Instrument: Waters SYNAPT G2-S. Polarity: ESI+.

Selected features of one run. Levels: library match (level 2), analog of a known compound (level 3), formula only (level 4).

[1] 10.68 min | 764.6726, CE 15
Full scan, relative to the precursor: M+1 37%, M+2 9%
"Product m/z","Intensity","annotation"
"107.086","60","C8H11+"
"109.100","92","C8H13+"
"121.105","142",""
"195.006","103",""
"339.346","50",""
"340.290","57",""
"426.973","62",""
"463.812","87",""
"465.235","73",""
"465.394","999","C29H53O4+"
"466.396","377",""
"467.371","57","C28H51O5+"
"467.378","59",""
"467.403","202",""
"488.856","69",""
"492.411","50",""
"493.384","144",""
"493.427","130","C31H57O4+"
"495.428","64",""
"495.439","117","C31H59O4+"
"504.370","50",""
"506.425","105","C31H56NO4+"
"521.452","142","C33H61O4+"
"561.918","50",""
"577.517","53","C37H69O4+"
"581.070","53",""
"599.896","73",""
"603.524","177",""
"603.539","169","C39H71O4+"
"605.062","78",""
"606.547","60","C38H72NO4+"
"637.212","50",""
"641.567","71","C39H77O6+"
"684.722","53",""
"736.462","103",""
"744.029","64",""
ID: [M+NH4]+ of TG 44:2, C47H86O6 (rule-based lipid annotation). Only the total of carbons and double bonds is known.

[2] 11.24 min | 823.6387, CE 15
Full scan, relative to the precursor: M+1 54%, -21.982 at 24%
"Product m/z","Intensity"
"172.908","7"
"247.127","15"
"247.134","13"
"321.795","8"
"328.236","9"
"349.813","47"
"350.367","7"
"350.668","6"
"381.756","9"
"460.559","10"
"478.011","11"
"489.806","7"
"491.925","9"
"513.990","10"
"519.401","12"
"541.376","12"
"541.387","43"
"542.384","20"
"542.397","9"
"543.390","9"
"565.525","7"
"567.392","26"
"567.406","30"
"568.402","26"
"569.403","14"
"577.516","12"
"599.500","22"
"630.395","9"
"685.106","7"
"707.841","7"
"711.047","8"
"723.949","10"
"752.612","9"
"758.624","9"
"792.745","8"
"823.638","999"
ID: Unassigned.

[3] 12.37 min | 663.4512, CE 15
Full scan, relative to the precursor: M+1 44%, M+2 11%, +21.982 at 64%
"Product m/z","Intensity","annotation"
"173.857","66",""
"327.072","152",""
"327.079","164",""
"328.083","47",""
"383.137","261",""
"384.143","113",""
"439.201","392","C26H32O4P+"
"440.203","113",""
"495.265","999","C30H40O4P+"
"496.268","342",""
"497.271","57",""
"551.326","339","C34H48O4P+"
"552.333","218",""
"607.388","345","C38H56O4P+ (C4H8 lost)"
"608.395","114",""
"663.447","173","C42H64O4P+ (precursor)"
ID: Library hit: Tris(2,4-di-tert-butylphenyl)phosphate; C42H63O4P; [M+H]+; c1cc(C(C)(C)C)cc(C(C)(C)C)c1OP(=O)(Oc1ccc(C(C)(C)C)cc1C(C)(C)C)Oc1ccc(C(C)(C)C)cc1C(C)(C)C. (Organic acids and derivatives > Organic phosphoric acids and derivatives)

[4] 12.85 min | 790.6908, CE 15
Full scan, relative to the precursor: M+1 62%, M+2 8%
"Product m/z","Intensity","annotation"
"109.104","192",""
"121.101","140","C9H13+"
"245.232","93",""
"282.284","109",""
"311.257","145","C19H35O3+"
"312.263","143",""
"339.293","220",""
"398.177","93",""
"465.349","140",""
"481.556","93",""
"491.375","135","C30H51O5+"
"491.402","143",""
"493.388","284","C30H53O5+"
"493.424","304","C31H57O4+"
"493.438","95",""
"494.386","112","C29H52NO5+"
"494.434","117",""
"495.428","125",""
"518.426","132",""
"519.440","999","C33H59O4+"
"520.442","812",""
"521.443","243",""
"533.443","125",""
"533.464","175",""
"535.464","96",""
"545.466","111",""
"547.480","106",""
"548.476","403",""
"563.200","125",""
"575.511","132",""
"576.499","109","C36H66NO4+"
"601.516","148","C39H69O4+"
"604.526","96","C38H70NO4+"
"704.411","101",""
"789.057","106",""
"790.680","120",""
ID: Composition C49H92NO6+; not identified further. Likely class: Glycerolipids.

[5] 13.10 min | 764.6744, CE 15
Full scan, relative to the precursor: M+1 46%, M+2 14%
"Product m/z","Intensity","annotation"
"123.118","75","C9H15+"
"135.115","113",""
"137.066","61",""
"191.179","63","C14H23+"
"239.084","76",""
"251.122","61",""
"257.209","73","C15H29O3+"
"311.259","94","C19H35O3+"
"313.273","84","C19H37O3+"
"465.395","999","C29H53O4+"
"466.397","516",""
"467.371","86","C28H51O5+"
"467.378","98",""
"468.411","182",""
"470.307","113",""
"485.358","67",""
"492.411","181",""
"493.383","155",""
"493.396","89",""
"493.427","128","C31H57O4+"
"495.427","65",""
"507.434","82",""
"519.441","136","C33H59O4+"
"521.448","89",""
"521.457","85","C33H61O4+"
"548.483","96",""
"550.374","65",""
"563.867","65",""
"575.502","340","C37H67O4+"
"576.502","75","C36H66NO4+"
"578.519","67","C36H68NO4+"
"603.533","728","C39H71O4+"
"604.531","77","C38H70NO4+"
"605.544","92",""
"606.920","94",""
"643.548","73",""
ID: Lipid: TG 44:2 (C47H86O6, [M+NH4]+). Sum composition; the individual chains are not resolved.
